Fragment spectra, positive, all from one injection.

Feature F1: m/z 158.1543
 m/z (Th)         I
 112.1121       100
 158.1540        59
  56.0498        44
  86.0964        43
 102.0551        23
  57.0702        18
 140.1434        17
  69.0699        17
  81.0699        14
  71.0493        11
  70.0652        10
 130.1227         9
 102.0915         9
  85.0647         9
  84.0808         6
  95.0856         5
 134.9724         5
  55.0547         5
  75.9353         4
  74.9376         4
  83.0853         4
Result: C9H20NO+; most likely C9H19NO as [M+H]+. No structure assigned. Estimated probability 0.98. Retention time: 460 s.
Annotated peaks: 55.0547 C4H7+; 56.0498 C3H6N+; 57.0702 C4H9+; 69.0699 C5H9+ (C4H11NO lost); 70.0652 C4H8N+ (C5H12O lost); 71.0493 C4H7O+ (C5H13N lost); 81.0699 C6H9+ (C3H11NO lost); 83.0853 C6H11+ (C3H9NO lost); 84.0808 C5H10N+ (C4H10O lost); 85.0647 C5H9O+ (C4H11N lost); 86.0964 C5H12N+ (C4H8O lost); 95.0856 C7H11+ (C2H9NO lost); 102.0915 C5H12NO+ (C4H8 lost); 112.1121 C7H14N+ (C2H6O lost); 130.1227 C7H16NO+ (C2H4 lost); 140.1434 C9H18N+ (H2O lost); 158.1540 precursor

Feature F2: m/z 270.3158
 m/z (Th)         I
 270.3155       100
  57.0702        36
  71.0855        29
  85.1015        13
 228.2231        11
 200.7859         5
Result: The ion is C18H40N+. Estimated probability 1.00. Retention time: 457 s.
Annotated peaks: 57.0702 C4H9+; 71.0855 C5H11+; 85.1015 C6H13+; 270.3155 precursor

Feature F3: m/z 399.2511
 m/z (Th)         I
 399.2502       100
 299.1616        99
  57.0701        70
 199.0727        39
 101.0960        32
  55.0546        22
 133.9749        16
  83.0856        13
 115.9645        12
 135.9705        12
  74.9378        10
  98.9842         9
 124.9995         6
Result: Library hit: Tri(butoxyethyl)phosphate; C18H39O7P; [M+H]+; O(CCOCCCC)P(=O)(OCCOCCCC)OCCOCCCC. No standard was run, so an isomer is possible. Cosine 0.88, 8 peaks. Retention time: 460 s.
Annotated peaks: 55.0546 C4H7+; 57.0701 C4H9+; 83.0856 C6H11+; 98.9842 H4O4P+; 101.0960 C6H13O+; 124.9995 C2H6O4P+; 199.0727 C6H16O5P+; 299.1616 C12H28O6P+; 399.2502 precursor

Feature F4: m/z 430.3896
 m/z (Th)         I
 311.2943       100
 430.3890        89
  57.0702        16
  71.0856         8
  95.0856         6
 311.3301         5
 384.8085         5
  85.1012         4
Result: The ion is C25H52NO4+. Estimated probability 0.93. Retention time: 463 s.
Annotated peaks: 57.0702 C4H9+; 71.0856 C5H11+; 85.1012 C6H13+; 95.0856 C7H11+; 311.2943 C20H39O2+; 311.3301 C21H43O+; 430.3890 precursor
Ranked candidates for C25H52NO4 [M]+: bis(2-hydroxyethyl)-methyl-(2-octadecanoyloxyethyl)azanium, CCCCCCCCCCCCCCCCCC(=O)OCC[N+](C)(CCO)CCO 0.36; not listed 0.64

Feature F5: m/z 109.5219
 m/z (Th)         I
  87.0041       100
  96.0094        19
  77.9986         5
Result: Unknown. Retention time: 448 s.

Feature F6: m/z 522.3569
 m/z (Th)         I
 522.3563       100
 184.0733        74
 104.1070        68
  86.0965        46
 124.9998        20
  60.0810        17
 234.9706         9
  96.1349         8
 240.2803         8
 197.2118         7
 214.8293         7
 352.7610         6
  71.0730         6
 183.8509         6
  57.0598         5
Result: [M+H]+ of LPC 18:1, C26H52NO7P (rule-based lipid annotation). Retention time: 466 s.
Annotated peaks: 60.0810 C3H10N+; 86.0965 C5H12N+; 104.1070 C5H14NO+; 124.9998 C2H6O4P+; 184.0733 C5H15NO4P+; 522.3563 precursor

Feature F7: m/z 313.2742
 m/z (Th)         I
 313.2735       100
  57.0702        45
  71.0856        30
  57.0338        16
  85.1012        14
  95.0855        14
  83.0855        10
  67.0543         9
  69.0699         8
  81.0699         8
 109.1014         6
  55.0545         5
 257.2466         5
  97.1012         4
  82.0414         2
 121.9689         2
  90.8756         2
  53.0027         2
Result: The ion is C19H37O3+. May be an in-source fragment. Estimated probability 1.00. Retention time: 449 s.
Annotated peaks: 53.0027 C3HO+; 55.0545 C4H7+; 57.0338 C3H5O+; 57.0702 C4H9+; 67.0543 C5H7+; 69.0699 C5H9+; 71.0856 C5H11+; 81.0699 C6H9+; 83.0855 C6H11+; 85.1012 C6H13+; 95.0855 C7H11+; 97.1012 C7H13+; 109.1014 C8H13+; 257.2466 C16H33O2+ (C3H4O lost); 313.2735 precursor

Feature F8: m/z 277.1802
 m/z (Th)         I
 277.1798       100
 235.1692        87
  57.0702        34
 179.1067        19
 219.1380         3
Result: The ion is C17H25O3+. Estimated probability 0.99. Retention time: 451 s.
Annotated peaks: 57.0702 C4H9+; 179.1067 C11H15O2+ (C6H10O lost); 219.1380 C14H19O2+ (C3H6O lost); 235.1692 C15H23O2+ (C2H2O lost); 277.1798 precursor

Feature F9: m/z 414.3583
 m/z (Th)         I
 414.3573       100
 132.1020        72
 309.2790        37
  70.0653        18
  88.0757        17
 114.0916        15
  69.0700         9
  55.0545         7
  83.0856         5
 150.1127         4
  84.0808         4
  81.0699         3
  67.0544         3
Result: The ion is C24H48NO4+. Class: Fatty Acyls. Estimated probability 1.00. Retention time: 445 s.
Annotated peaks: 55.0545 C4H7+; 67.0544 C5H7+; 69.0700 C5H9+; 70.0653 C4H8N+; 81.0699 C6H9+; 83.0856 C6H11+; 84.0808 C5H10N+; 88.0757 C4H10NO+; 114.0916 C6H12NO+; 132.1020 C6H14NO2+; 150.1127 C6H16NO3+; 309.2790 C20H37O2+; 414.3573 precursor

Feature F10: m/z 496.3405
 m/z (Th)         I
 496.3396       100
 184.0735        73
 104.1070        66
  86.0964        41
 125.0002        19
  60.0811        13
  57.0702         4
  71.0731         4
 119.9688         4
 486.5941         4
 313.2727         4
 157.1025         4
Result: Fragments are those of a lysophosphatidylcholine. Mass fits LPC 16:0, C24H50NO7P, as [M+H]+. Branching and the place of the chain on the backbone are not determined. Retention time: 458 s.
Annotated peaks: 57.0702 C4H9+; 60.0811 C3H10N+; 86.0964 C5H12N+; 104.1070 C5H14NO+; 125.0002 C2H6O4P+; 184.0735 C5H15NO4P+; 313.2727 C19H37O3+; 496.3396 precursor

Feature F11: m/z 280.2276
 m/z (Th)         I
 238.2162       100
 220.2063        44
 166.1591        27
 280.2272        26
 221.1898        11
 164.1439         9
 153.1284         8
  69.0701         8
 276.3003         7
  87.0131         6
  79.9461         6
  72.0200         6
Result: The ion is C17H30NO2+. Estimated probability 0.99. Retention time: 456 s.
Annotated peaks: 69.0701 C5H9+; 153.1284 C10H17O+; 164.1439 C11H18N+; 166.1591 C11H20N+; 220.2063 C15H26N+ (C2H4O2 lost); 221.1898 C15H25O+ (C2H5NO lost); 238.2162 C15H28NO+ (C2H2O lost); 280.2272 precursor

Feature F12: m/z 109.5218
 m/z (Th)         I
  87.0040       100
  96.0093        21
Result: No annotation. Retention time: 469 s.

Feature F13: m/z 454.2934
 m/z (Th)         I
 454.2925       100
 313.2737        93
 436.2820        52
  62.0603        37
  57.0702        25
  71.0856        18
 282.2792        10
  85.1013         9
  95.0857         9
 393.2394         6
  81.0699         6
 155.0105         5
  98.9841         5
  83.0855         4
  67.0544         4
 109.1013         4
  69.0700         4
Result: Lipid: LPE 16:0 (C21H44NO7P, [M+H]+). Branching and the place of the chain on the backbone are not determined. Retention time: 456 s.
Annotated peaks: 57.0702 C4H9+; 62.0603 C2H8NO+; 67.0544 C5H7+; 69.0700 C5H9+; 71.0856 C5H11+; 81.0699 C6H9+; 83.0855 C6H11+; 85.1013 C6H13+; 95.0857 C7H11+; 98.9841 H4O4P+; 109.1013 C8H13+; 155.0105 C3H8O5P+; 282.2792 C18H36NO+; 313.2737 C19H37O3+; 393.2394 C19H38O6P+ (C2H7NO lost); 436.2820 C21H43NO6P+ (H2O lost); 454.2925 precursor

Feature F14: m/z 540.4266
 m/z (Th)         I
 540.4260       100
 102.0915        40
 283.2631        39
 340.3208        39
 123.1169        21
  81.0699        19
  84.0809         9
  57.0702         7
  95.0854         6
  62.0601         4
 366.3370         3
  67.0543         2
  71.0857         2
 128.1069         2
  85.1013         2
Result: The ion is C31H58NO6+. Class: Fatty Acyls. Estimated probability 0.99. Retention time: 462 s.
Annotated peaks: 57.0702 C4H9+; 62.0601 C2H8NO+; 67.0543 C5H7+; 71.0857 C5H11+; 81.0699 C6H9+; 84.0809 C5H10N+; 85.1013 C6H13+; 95.0854 C7H11+; 102.0915 C5H12NO+; 123.1169 C9H15+; 128.1069 C7H14NO+; 283.2631 C18H35O2+; 340.3208 C21H42NO2+; 366.3370 C23H44NO2+; 540.4260 precursor

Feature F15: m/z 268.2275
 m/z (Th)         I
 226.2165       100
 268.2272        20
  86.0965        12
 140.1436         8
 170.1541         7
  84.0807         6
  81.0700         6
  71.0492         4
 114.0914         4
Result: The ion is C16H30NO2+. Estimated probability 0.95. Retention time: 456 s.
Annotated peaks: 71.0492 C4H7O+; 81.0700 C6H9+; 84.0807 C5H10N+; 86.0965 C5H12N+; 114.0914 C6H12NO+; 140.1436 C9H18N+; 170.1541 C10H20NO+ (C6H10O lost); 226.2165 C14H28NO+ (C2H2O lost); 268.2272 precursor

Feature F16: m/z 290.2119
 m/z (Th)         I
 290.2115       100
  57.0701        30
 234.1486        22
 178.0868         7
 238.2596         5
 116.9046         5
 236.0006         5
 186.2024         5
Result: The ion is C18H28NO2+. Estimated probability 0.97. Retention time: 447 s.
Annotated peaks: 57.0701 C4H9+; 178.0868 C10H12NO2+; 234.1486 C14H20NO2+ (C4H8 lost); 290.2115 precursor

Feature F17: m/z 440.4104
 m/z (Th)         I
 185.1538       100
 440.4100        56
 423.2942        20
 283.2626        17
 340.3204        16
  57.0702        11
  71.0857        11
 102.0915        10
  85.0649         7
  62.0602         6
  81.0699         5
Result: Tentative composition C27H54NO3+. Estimated probability 0.79. Retention time: 456 s.
Annotated peaks: 57.0702 C4H9+; 62.0602 C2H8NO+; 71.0857 C5H11+; 81.0699 C6H9+; 85.0649 C5H9O+; 102.0915 C5H12NO+; 185.1538 C11H21O2+; 283.2626 C18H35O2+; 340.3204 C21H42NO2+; 440.4100 precursor

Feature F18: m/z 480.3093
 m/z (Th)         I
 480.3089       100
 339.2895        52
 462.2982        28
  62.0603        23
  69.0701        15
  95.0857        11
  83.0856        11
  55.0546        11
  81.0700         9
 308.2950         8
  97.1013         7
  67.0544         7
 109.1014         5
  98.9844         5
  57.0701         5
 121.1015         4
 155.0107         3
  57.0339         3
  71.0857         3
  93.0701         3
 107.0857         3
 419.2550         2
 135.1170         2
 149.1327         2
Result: Lipid: LPE 18:1 (C23H46NO7P, [M+H]+). Double-bond position and branching are not determined. Retention time: 464 s.
Annotated peaks: 55.0546 C4H7+; 57.0339 C3H5O+; 57.0701 C4H9+; 62.0603 C2H8NO+; 67.0544 C5H7+; 69.0701 C5H9+; 71.0857 C5H11+; 81.0700 C6H9+; 83.0856 C6H11+; 93.0701 C7H9+; 95.0857 C7H11+; 97.1013 C7H13+; 98.9844 H4O4P+; 107.0857 C8H11+; 109.1014 C8H13+; 121.1015 C9H13+; 135.1170 C10H15+; 149.1327 C11H17+; 155.0107 C3H8O5P+; 308.2950 C20H38NO+; 339.2895 C21H39O3+; 419.2550 C21H40O6P+ (C2H7NO lost); 462.2982 C23H45NO6P+ (H2O lost); 480.3089 precursor

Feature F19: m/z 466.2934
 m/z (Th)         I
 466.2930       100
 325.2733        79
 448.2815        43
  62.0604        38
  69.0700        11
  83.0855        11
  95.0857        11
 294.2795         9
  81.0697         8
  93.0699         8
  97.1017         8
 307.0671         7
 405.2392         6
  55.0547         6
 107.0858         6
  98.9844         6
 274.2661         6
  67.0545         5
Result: Fragments are those of a lysophosphatidylethanolamine. Mass fits LPE 17:1, C22H44NO7P, as [M+H]+. Retention time: 450 s.
Annotated peaks: 55.0547 C4H7+; 62.0604 C2H8NO+; 67.0545 C5H7+; 69.0700 C5H9+; 81.0697 C6H9+; 83.0855 C6H11+; 93.0699 C7H9+; 95.0857 C7H11+; 97.1017 C7H13+; 98.9844 H4O4P+; 107.0858 C8H11+; 294.2795 C19H36NO+; 325.2733 C20H37O3+; 405.2392 C20H38O6P+ (C2H7NO lost); 448.2815 C22H43NO6P+ (H2O lost); 466.2930 precursor

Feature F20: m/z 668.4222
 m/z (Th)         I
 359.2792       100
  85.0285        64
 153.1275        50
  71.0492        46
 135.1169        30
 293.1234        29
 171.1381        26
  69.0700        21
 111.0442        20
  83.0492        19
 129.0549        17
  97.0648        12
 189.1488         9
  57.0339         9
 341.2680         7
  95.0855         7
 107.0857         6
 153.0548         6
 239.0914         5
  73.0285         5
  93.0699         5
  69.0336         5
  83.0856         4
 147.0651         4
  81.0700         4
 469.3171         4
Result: C32H62NO13+; most likely C32H58O13 as [M+NH4]+. No structure assigned. Estimated probability 1.00. Retention time: 457 s.
Annotated peaks: 57.0339 C3H5O+; 69.0336 C4H5O+; 69.0700 C5H9+; 71.0492 C4H7O+; 73.0285 C3H5O2+; 81.0700 C6H9+; 83.0492 C5H7O+; 83.0856 C6H11+; 85.0285 C4H5O2+; 93.0699 C7H9+; 95.0855 C7H11+; 97.0648 C6H9O+; 107.0857 C8H11+; 111.0442 C6H7O2+; 129.0549 C6H9O3+; 135.1169 C10H15+; 147.0651 C6H11O4+; 153.0548 C8H9O3+; 153.1275 C10H17O+; 171.1381 C10H19O2+; 189.1488 C10H21O3+; 239.0914 C12H15O5+; 293.1234 C12H21O8+; 341.2680 C20H37O4+; 359.2792 C20H39O5+
Ranked candidates for C32H58O13 [M+NH4]+: Rha-Rha-C10-C10, CCCCCCCC(CC(=O)O)OC(=O)CC(CCCCCCC)OC1OC(C)C(O)C(O)C1OC1OC(C)C(O)C(O)C1O 0.33; CCCCCCCC(CC(=O)O)OC(=O)CC(CCCCCCC)OC1OC(C)C(O)C(OC2OC(C)C(O)C(O)C2O)C1O 0.06; not listed 0.61

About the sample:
Species: Pseudomonas aeruginosa
Acquired on: Q Exactive
Study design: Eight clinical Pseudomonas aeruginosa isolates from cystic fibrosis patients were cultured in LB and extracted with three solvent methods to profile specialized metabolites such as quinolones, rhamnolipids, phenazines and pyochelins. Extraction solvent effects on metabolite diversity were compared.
Health: cystic fibrosis clinical isolate
Strain: isolate VVP11
Material: culture
Medium: Lysogeny Broth (LB)
Extract: ethyl acetate then methanol
Project: P aeruginosa specialized metabolome
Keywords: cystic fibrosis, pseudomonas
Accession: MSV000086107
